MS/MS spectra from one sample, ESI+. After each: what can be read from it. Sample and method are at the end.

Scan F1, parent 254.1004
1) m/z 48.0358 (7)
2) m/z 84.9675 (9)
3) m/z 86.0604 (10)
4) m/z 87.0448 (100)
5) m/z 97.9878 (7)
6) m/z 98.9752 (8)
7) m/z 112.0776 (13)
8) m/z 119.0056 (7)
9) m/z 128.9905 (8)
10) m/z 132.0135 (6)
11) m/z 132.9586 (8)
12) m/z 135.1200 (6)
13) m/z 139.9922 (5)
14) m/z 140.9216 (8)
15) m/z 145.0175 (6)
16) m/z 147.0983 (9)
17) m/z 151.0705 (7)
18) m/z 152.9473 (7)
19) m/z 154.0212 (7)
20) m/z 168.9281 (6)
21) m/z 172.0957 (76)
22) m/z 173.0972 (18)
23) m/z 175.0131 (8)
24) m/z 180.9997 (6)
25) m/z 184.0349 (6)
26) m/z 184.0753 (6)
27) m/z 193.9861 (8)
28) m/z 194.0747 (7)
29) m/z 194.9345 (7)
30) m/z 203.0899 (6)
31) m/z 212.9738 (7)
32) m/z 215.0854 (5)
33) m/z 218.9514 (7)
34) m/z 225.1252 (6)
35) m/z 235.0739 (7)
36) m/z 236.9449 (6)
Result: Composition C10H17NNaO5+; not identified further. This ion alone may not settle the call. Confidence 0.91. Retention 3.0 min.
Assigned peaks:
- 86.0604 C4H8NO+
- 87.0448 C4H7O2+
- 97.9878 C3NO3+

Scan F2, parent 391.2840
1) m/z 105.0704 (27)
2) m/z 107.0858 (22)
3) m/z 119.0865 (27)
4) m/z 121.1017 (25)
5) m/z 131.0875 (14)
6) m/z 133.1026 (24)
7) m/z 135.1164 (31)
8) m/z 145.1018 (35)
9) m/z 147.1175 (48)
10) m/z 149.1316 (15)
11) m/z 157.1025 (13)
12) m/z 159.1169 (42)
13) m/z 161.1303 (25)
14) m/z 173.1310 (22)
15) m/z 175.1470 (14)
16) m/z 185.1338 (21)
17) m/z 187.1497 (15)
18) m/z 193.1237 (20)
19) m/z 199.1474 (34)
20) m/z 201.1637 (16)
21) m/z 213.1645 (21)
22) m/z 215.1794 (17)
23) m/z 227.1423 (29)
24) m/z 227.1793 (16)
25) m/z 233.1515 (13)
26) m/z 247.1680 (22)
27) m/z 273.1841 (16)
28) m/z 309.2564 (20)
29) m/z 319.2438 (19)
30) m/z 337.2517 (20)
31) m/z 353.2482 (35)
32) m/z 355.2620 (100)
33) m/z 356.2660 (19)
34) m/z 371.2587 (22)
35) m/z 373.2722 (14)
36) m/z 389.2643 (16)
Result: Composition C24H39O4+; not identified further. Likely class: Steroids and steroid derivatives. Confidence 1.00. Retention 4.8 min.
Assigned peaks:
- 105.0704 C8H9+
- 107.0858 C8H11+
- 119.0865 C9H11+
- 121.1017 C9H13+
- 135.1164 C10H15+
- 145.1018 C11H13+
- 147.1175 C11H15+
- 149.1316 C11H17+
- 159.1169 C12H15+
- 199.1474 C15H19+
- 201.1637 C15H21+
- 213.1645 C16H21+
- 215.1794 C16H23+
- 227.1793 C17H23+
- 273.1841 C18H25O2+
- 309.2564 C23H33+ loss of CH6O4
- 319.2438 C24H31+ loss of H8O4
- 337.2517 C24H33O+ loss of 3 H2O
- 355.2620 C24H35O2+ loss of 2 H2O
- 373.2722 C24H37O3+ loss of H2O

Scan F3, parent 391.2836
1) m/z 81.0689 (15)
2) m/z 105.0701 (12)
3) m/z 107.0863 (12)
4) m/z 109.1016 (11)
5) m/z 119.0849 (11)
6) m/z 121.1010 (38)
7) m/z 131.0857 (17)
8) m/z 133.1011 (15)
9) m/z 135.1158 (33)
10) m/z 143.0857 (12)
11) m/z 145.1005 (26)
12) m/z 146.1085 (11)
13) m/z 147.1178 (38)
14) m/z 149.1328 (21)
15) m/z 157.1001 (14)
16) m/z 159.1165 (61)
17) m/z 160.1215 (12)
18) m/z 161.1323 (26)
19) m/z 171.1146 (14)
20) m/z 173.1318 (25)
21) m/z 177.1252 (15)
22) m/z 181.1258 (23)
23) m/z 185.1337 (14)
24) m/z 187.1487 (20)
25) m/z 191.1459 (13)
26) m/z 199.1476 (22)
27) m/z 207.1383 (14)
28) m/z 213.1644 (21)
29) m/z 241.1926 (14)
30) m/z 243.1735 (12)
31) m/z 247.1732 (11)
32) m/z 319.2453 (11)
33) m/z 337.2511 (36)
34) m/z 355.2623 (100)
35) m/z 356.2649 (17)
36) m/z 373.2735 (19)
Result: Likely formula C24H38O4 ([M+H]+, ion C24H39O4+). Confidence 0.79. Retention 5.2 min.
Ranked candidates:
- CC(CCC(=O)O)C1CCC2C3CC(=O)C4CC(O)CCC4(C)C3CCC12C as [M+H]+ (16%)
- 3beta,7beta-Dihydroxychol-5-en-24-oic Acid, CC(CCC(=O)O)C1CCC2C3C(O)C=C4CC(O)CCC4(C)C3CCC12C as [M+H]+ (6%)
- Muricholic acid, CC(CCC(=O)O)C1CCC2C3C(O)C(O)C4CC(O)CCC4(C)C3CCC12C as [M+H-H2O]+ (4%)
- 12alpha-hydroxy-3-oxo-5beta-cholan-24-oate, CC(CCC(=O)O)C1CCC2C3CCC4CC(=O)CCC4(C)C3CC(O)C12C as [M+H]+ (4%)
- other (70%)
Assigned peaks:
- 105.0701 C8H9+
- 107.0863 C8H11+
- 109.1016 C8H13+
- 119.0849 C9H11+
- 121.1010 C9H13+
- 131.0857 C10H11+
- 133.1011 C10H13+
- 143.0857 C11H11+
- 145.1005 C11H13+
- 146.1085 C11H14+•
- 147.1178 C11H15+
- 149.1328 C11H17+
- 159.1165 C12H15+
- 161.1323 C12H17+
- 173.1318 C13H17+
- 187.1487 C14H19+
- 199.1476 C15H19+
- 207.1383 C13H19O2+
- 213.1644 C16H21+
- 243.1735 C17H23O+
- 337.2511 C24H33O+ loss of 3 H2O
- 355.2623 C24H35O2+ loss of 2 H2O
- 373.2735 C24H37O3+ loss of H2O

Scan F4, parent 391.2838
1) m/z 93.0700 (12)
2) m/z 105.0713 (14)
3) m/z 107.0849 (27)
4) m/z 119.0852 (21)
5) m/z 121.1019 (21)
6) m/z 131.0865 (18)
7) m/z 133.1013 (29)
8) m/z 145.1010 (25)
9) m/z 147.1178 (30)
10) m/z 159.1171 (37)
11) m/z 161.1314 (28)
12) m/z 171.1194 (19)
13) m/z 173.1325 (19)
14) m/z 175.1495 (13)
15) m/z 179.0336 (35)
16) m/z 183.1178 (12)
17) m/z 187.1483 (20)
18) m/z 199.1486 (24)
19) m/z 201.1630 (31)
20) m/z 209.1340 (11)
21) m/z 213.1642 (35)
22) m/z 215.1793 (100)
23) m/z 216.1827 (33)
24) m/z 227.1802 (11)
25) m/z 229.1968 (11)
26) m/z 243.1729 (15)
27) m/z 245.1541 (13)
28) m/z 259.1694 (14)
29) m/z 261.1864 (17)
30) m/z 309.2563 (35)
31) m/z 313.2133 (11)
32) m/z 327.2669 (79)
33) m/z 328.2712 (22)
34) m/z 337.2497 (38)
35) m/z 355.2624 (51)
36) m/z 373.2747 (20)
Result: [M+H]+, C24H38O4, CC(CCC(=O)O)C1CCC2C3CCC4CC(O)CCC4(C)C3CC(=O)C12C, 12-Ketolithocholic acid [level 2]. Belongs to Lipids and lipid-like molecules > Steroids and steroid derivatives. Retention 5.6 min.
Assigned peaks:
- 107.0849 C8H11+
- 119.0852 C9H11+
- 121.1019 C9H13+
- 131.0865 C10H11+
- 133.1013 C10H13+
- 145.1010 C11H13+
- 147.1178 C11H15+
- 159.1171 C12H15+
- 173.1325 C13H17+
- 187.1483 C14H19+
- 199.1486 C15H19+
- 201.1630 C15H21+
- 213.1642 C16H21+
- 215.1793 C16H23+
- 227.1802 C17H23+
- 245.1541 C16H21O2+
- 259.1694 C17H23O2+
- 261.1864 C17H25O2+
- 309.2563 C23H33+ loss of CH6O4
- 327.2669 C23H35O+ loss of CH2O2 + H2O
- 355.2624 C24H35O2+ loss of 2 H2O
- 373.2747 C24H37O3+ loss of H2O

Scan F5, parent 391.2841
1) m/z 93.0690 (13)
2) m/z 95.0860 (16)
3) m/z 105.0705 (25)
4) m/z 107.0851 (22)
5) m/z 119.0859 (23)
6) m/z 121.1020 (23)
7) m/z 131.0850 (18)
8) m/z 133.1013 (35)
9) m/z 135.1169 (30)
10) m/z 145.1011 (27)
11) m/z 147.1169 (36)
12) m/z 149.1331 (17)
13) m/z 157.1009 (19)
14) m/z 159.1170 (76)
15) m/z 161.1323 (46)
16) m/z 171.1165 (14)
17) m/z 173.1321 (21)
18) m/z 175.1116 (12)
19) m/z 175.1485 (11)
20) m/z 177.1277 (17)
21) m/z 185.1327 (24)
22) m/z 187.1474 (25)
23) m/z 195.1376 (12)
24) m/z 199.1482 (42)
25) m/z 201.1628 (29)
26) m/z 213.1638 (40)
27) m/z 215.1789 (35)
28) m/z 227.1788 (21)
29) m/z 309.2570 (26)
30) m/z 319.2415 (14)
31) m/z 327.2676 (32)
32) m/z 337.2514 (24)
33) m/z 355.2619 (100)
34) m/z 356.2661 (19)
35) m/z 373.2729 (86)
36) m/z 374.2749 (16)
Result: Likely formula C24H38O4 ([M+H]+, ion C24H39O4+). Likely class: Steroids and steroid derivatives. Confidence 0.80. Retention 5.7 min.
Ranked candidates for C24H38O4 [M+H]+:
- CC(CCC(=O)O)C1CCC2C3CC(=O)C4CC(O)CCC4(C)C3CCC12C (9%)
- 3beta,7beta-Dihydroxychol-5-en-24-oic Acid, CC(CCC(=O)O)C1CCC2C3C(O)C=C4CC(O)CCC4(C)C3CCC12C (5%)
- other (86%)
Assigned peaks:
- 93.0690 C7H9+
- 95.0860 C7H11+
- 105.0705 C8H9+
- 107.0851 C8H11+
- 119.0859 C9H11+
- 121.1020 C9H13+
- 131.0850 C10H11+
- 133.1013 C10H13+
- 135.1169 C10H15+
- 145.1011 C11H13+
- 147.1169 C11H15+
- 149.1331 C11H17+
- 157.1009 C12H13+
- 159.1170 C12H15+
- 161.1323 C12H17+
- 171.1165 C13H15+
- 173.1321 C13H17+
- 175.1116 C12H15O+
- 175.1485 C13H19+
- 177.1277 C12H17O+
- 185.1327 C14H17+
- 187.1474 C14H19+
- 195.1376 C12H19O2+
- 199.1482 C15H19+
- 213.1638 C16H21+
- 215.1789 C16H23+
- 227.1788 C17H23+
- 309.2570 C23H33+ loss of CH6O4
- 319.2415 C24H31+ loss of H8O4
- 327.2676 C23H35O+ loss of CH2O2 + H2O
- 337.2514 C24H33O+ loss of 3 H2O
- 355.2619 C24H35O2+ loss of 2 H2O
- 373.2729 C24H37O3+ loss of H2O

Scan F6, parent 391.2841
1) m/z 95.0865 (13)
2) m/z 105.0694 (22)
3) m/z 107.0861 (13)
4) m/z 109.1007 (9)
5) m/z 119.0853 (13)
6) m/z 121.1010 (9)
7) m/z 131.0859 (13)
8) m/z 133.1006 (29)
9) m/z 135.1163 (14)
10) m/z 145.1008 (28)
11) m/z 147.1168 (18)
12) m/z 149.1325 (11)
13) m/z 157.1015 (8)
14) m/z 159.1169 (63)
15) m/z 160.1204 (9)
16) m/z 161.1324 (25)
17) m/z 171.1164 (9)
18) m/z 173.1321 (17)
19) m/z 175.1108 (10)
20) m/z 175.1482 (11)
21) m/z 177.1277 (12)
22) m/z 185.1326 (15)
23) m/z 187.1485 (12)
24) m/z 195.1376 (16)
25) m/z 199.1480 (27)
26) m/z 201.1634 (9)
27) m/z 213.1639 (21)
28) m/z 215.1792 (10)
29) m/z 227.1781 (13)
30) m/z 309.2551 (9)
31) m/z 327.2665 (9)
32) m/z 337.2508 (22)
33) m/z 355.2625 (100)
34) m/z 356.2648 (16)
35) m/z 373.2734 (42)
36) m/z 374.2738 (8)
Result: Likely formula C24H38O4 ([M+H]+, ion C24H39O4+). Likely class: Steroids and steroid derivatives. Confidence 0.80. Retention 5.7 min.
Ranked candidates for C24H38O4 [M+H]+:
- CC(CCC(=O)O)C1CCC2C3CC(=O)C4CC(O)CCC4(C)C3CCC12C (9%)
- 3beta,7beta-Dihydroxychol-5-en-24-oic Acid, CC(CCC(=O)O)C1CCC2C3C(O)C=C4CC(O)CCC4(C)C3CCC12C (5%)
- other (86%)
Assigned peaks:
- 95.0865 C7H11+
- 105.0694 C8H9+
- 107.0861 C8H11+
- 109.1007 C8H13+
- 119.0853 C9H11+
- 121.1010 C9H13+
- 131.0859 C10H11+
- 133.1006 C10H13+
- 135.1163 C10H15+
- 145.1008 C11H13+
- 147.1168 C11H15+
- 149.1325 C11H17+
- 157.1015 C12H13+
- 159.1169 C12H15+
- 161.1324 C12H17+
- 171.1164 C13H15+
- 173.1321 C13H17+
- 175.1482 C13H19+
- 177.1277 C12H17O+
- 185.1326 C14H17+
- 187.1485 C14H19+
- 195.1376 C12H19O2+
- 199.1480 C15H19+
- 201.1634 C15H21+
- 213.1639 C16H21+
- 215.1792 C16H23+
- 355.2625 C24H35O2+ loss of 2 H2O
- 373.2734 C24H37O3+ loss of H2O

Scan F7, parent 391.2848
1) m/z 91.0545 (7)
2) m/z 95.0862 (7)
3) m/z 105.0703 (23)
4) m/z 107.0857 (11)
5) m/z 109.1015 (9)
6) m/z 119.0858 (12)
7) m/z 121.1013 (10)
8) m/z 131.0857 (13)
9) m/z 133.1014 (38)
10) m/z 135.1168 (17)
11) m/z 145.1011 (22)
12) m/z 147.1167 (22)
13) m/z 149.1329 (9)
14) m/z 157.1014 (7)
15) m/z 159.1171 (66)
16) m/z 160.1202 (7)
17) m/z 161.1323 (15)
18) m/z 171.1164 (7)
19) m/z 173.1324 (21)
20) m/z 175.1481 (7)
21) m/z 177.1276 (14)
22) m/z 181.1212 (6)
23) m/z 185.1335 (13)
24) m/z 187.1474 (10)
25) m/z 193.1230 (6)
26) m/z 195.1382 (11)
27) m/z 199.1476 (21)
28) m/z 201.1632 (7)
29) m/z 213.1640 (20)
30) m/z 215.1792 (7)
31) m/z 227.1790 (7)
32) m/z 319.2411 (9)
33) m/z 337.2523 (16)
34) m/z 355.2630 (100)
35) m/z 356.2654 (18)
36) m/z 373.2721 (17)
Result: Likely formula C24H38O4 ([M+H]+, ion C24H39O4+). Likely class: Steroids and steroid derivatives. Confidence 0.80. Retention 5.7 min.
Ranked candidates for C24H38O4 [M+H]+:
- CC(CCC(=O)O)C1CCC2C3CC(=O)C4CC(O)CCC4(C)C3CCC12C (9%)
- 3beta,7beta-Dihydroxychol-5-en-24-oic Acid, CC(CCC(=O)O)C1CCC2C3C(O)C=C4CC(O)CCC4(C)C3CCC12C (5%)
- other (86%)
Assigned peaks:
- 91.0545 C7H7+
- 95.0862 C7H11+
- 105.0703 C8H9+
- 107.0857 C8H11+
- 109.1015 C8H13+
- 119.0858 C9H11+
- 121.1013 C9H13+
- 131.0857 C10H11+
- 133.1014 C10H13+
- 135.1168 C10H15+
- 145.1011 C11H13+
- 147.1167 C11H15+
- 149.1329 C11H17+
- 157.1014 C12H13+
- 159.1171 C12H15+
- 161.1323 C12H17+
- 171.1164 C13H15+
- 173.1324 C13H17+
- 175.1481 C13H19+
- 177.1276 C12H17O+
- 185.1335 C14H17+
- 187.1474 C14H19+
- 193.1230 C12H17O2+
- 195.1382 C12H19O2+
- 199.1476 C15H19+
- 201.1632 C15H21+
- 213.1640 C16H21+
- 215.1792 C16H23+
- 227.1790 C17H23+
- 319.2411 C24H31+ loss of H8O4
- 337.2523 C24H33O+ loss of 3 H2O
- 355.2630 C24H35O2+ loss of 2 H2O
- 373.2721 C24H37O3+ loss of H2O

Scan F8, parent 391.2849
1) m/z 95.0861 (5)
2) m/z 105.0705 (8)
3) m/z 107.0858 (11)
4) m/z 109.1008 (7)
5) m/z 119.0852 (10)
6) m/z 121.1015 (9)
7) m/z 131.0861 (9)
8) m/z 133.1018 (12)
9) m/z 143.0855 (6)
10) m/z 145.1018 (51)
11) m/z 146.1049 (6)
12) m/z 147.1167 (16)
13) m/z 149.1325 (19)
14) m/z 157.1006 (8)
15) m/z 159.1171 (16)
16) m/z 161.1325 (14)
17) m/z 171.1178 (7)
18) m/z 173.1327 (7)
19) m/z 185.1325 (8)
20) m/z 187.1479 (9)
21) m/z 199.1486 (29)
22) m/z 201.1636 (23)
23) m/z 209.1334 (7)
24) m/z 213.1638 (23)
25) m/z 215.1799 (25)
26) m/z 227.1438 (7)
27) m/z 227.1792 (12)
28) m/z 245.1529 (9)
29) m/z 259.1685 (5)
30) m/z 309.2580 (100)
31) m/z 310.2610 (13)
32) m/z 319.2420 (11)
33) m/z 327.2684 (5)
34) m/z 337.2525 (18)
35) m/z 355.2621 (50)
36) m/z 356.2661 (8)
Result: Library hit: 12-Ketolithocholic acid; C24H38O4; [M+H]+; CC(CCC(=O)O)C1CCC2C3CCC4CC(O)CCC4(C)C3CC(=O)C12C. Compound class: Lipids and lipid-like molecules > Steroids and steroid derivatives. Retention 5.9 min.
Assigned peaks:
- 95.0861 C7H11+
- 105.0705 C8H9+
- 107.0858 C8H11+
- 109.1008 C8H13+
- 119.0852 C9H11+
- 121.1015 C9H13+
- 131.0861 C10H11+
- 133.1018 C10H13+
- 145.1018 C11H13+
- 147.1167 C11H15+
- 149.1325 C11H17+
- 157.1006 C12H13+
- 159.1171 C12H15+
- 161.1325 C12H17+
- 171.1178 C13H15+
- 173.1327 C13H17+
- 185.1325 C14H17+
- 187.1479 C14H19+
- 199.1486 C15H19+
- 201.1636 C15H21+
- 209.1334 C16H17+
- 213.1638 C16H21+
- 215.1799 C16H23+
- 227.1792 C17H23+
- 245.1529 C16H21O2+
- 259.1685 C17H23O2+
- 309.2580 C23H33+ loss of CH6O4
- 319.2420 C24H31+ loss of H8O4
- 327.2684 C23H35O+ loss of CH2O2 + H2O
- 337.2525 C24H33O+ loss of 3 H2O
- 355.2621 C24H35O2+ loss of 2 H2O

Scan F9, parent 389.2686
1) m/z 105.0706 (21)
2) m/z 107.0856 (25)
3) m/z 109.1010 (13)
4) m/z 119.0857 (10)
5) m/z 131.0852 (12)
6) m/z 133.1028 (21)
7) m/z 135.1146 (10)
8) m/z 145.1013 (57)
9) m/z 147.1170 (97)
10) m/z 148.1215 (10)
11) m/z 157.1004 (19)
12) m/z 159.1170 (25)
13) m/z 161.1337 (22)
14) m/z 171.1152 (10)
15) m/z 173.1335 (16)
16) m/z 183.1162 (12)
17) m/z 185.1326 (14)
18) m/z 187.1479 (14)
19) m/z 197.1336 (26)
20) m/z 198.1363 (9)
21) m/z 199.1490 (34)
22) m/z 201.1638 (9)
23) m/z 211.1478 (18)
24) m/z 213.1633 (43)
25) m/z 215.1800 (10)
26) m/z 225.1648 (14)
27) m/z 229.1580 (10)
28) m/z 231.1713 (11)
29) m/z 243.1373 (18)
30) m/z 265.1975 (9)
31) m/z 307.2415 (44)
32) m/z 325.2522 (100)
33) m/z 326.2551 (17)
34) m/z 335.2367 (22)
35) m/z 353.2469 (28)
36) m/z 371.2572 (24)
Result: Composition C24H37O4+; not identified further. Likely class: Steroids and steroid derivatives. Confidence 1.00. Retention 6.0 min.
Assigned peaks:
- 105.0706 C8H9+
- 107.0856 C8H11+
- 109.1010 C8H13+
- 119.0857 C9H11+
- 131.0852 C10H11+
- 145.1013 C11H13+
- 147.1170 C11H15+
- 157.1004 C12H13+
- 159.1170 C12H15+
- 173.1335 C13H17+
- 183.1162 C14H15+
- 185.1326 C14H17+
- 187.1479 C14H19+
- 197.1336 C15H17+
- 199.1490 C15H19+
- 201.1638 C15H21+
- 211.1478 C16H19+
- 213.1633 C16H21+
- 215.1800 C16H23+
- 225.1648 C17H21+
- 229.1580 C16H21O+
- 243.1373 C16H19O2+
- 307.2415 C23H31+ loss of CH6O4
- 325.2522 C23H33O+ loss of CH2O2 + H2O
- 335.2367 C24H31O+ loss of 3 H2O
- 353.2469 C24H33O2+ loss of 2 H2O
- 371.2572 C24H35O3+ loss of H2O

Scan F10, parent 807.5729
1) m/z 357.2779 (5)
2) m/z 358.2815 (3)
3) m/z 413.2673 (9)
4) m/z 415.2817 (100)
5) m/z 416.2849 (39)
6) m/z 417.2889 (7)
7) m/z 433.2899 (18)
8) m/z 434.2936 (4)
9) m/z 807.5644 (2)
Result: Composition C48H80NaO8+; not identified further. Likely class: Steroids and steroid derivatives. Confidence 1.00. Retention 6.2 min.
Assigned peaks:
- 415.2817 C24H40NaO4+
- 433.2899 C33H37+

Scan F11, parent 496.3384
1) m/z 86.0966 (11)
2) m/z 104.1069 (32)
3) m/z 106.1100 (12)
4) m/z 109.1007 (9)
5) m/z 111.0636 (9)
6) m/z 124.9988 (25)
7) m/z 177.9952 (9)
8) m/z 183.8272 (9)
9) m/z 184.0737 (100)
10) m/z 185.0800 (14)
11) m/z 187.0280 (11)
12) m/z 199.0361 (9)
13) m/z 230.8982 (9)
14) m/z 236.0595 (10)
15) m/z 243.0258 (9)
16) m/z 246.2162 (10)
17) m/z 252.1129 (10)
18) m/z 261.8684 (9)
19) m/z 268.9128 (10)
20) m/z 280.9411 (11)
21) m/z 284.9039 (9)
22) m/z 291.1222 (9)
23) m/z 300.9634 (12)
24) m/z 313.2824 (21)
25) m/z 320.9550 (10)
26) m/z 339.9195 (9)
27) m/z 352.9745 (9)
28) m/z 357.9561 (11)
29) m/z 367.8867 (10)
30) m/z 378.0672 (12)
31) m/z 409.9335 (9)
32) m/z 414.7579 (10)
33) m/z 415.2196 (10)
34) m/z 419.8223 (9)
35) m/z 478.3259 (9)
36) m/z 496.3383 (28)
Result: Lipid: LPC 16:0 (C24H50NO7P, [M+H]+). Retention 6.7 min.
Assigned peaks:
- 86.0966 C5H12N+
- 104.1069 C5H14NO+
- 109.1007 C8H13+
- 184.0737 C5H15NO4P+
- 199.0361 C5H12O6P+
- 496.3383 C24H51NO7P+ (precursor)

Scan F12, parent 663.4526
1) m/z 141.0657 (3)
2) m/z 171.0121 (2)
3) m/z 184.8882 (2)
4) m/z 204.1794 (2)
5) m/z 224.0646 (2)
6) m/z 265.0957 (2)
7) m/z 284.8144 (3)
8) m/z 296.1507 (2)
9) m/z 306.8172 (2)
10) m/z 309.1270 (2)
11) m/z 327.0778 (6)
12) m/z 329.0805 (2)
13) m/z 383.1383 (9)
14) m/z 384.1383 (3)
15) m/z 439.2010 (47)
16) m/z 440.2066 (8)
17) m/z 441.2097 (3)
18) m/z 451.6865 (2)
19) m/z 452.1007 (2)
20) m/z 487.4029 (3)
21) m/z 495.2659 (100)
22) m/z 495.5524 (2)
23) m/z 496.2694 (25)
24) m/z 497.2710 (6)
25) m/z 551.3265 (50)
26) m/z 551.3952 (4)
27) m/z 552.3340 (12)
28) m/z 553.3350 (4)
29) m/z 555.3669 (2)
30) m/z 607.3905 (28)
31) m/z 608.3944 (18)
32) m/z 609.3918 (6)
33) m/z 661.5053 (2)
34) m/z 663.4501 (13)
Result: Neutral formula C42H63O4P ([M+H]+); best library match Tris(2,4-di-tert-butylphenyl)phosphate, SMILES CC(C)(C)c1ccc(OP(=O)(Oc2ccc(C(C)(C)C)cc2C(C)(C)C)Oc2ccc(C(C)(C)C)cc2C(C)(C)C)c(C(C)(C)C)c1. A positional isomer or stereoisomer could give the same spectrum. Retention 9.4 min.
Assigned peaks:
- 327.0778 C18H16O4P+
- 495.2659 C30H40O4P+
- 551.3265 C34H48O4P+
- 552.3340 C34H49O4P+•
- 607.3905 C38H56O4P+ loss of C4H8
- 663.4501 C42H64O4P+ (precursor)

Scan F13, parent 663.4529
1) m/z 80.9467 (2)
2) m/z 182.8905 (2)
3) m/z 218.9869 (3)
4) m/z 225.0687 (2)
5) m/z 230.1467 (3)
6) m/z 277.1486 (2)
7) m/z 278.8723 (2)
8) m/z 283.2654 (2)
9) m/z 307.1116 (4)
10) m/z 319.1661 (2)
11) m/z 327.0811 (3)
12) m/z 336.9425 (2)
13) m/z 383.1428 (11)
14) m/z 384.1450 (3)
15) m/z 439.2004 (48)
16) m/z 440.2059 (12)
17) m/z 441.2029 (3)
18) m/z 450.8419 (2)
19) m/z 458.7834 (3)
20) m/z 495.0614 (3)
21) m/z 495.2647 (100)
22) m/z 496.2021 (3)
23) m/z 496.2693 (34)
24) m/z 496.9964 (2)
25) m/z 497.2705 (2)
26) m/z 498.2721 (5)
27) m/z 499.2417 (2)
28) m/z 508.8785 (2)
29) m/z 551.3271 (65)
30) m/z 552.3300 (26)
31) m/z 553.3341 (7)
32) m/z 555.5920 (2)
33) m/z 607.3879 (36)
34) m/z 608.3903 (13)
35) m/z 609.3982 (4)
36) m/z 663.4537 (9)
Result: Level 2: Tris(2,4-di-tert-butylphenyl)phosphate | C42H63O4P | [M+H]+ | CC(C)(C)c1cc(C(C)(C)C)ccc1OP(=O)(Oc1ccc(C(C)(C)C)cc1C(C)(C)C)Oc1ccc(C(C)(C)C)cc1C(C)(C)C. Belongs to Organic acids and derivatives > Organic phosphoric acids and derivatives. Retention 9.5 min.
Assigned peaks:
- 383.1428 C22H24O4P+
- 495.2647 C30H40O4P+
- 551.3271 C34H48O4P+
- 663.4537 C42H64O4P+ (precursor)

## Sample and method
Source: Rattus norvegicus
MS platform: maXis
Material: feces
Method: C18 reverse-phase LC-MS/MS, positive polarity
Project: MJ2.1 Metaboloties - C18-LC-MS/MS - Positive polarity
